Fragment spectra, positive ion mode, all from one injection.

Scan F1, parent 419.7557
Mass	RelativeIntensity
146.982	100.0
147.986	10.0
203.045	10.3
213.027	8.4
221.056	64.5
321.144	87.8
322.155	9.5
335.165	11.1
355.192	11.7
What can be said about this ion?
No annotation. tR 443 s.

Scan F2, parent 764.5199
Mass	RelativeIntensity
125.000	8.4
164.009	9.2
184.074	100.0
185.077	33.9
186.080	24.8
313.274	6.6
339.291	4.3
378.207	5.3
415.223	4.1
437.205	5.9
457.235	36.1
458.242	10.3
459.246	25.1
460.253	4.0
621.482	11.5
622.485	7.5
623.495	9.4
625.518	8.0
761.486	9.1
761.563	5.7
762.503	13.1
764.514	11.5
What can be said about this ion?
The ion is best explained as C43H75NO8P+. tR 485 s.
Annotated peaks: 125.000 C2H6O4P+; 184.074 C5H15NO4P+; 313.274 C19H37O3+; 339.291 C21H39O3+; 378.207 C24H28NO3+; 415.223 C21H36O6P+; 457.235 C23H38O7P+; 458.242 C23H39O7P+•; 622.485 C40H64NO4+; 625.518 C41H69O4+; 764.514 C43H75NO8P+ (precursor)

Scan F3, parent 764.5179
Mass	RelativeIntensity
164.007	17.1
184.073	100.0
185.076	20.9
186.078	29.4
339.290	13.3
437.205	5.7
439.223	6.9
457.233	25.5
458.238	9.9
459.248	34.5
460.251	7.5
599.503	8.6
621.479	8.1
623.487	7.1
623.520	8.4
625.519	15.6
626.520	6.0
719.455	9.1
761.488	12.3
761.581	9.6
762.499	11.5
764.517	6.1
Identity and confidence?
Unassigned. tR 482 s.

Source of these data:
Mass spectrometer: maXis
Run details: blank injection
Method: C18 RP-UPLC, Bruker maXis Impact QTOF
Material: food
Extract: ethanol
Data set: ONR - Human Diet - QTOF
Keywords: food
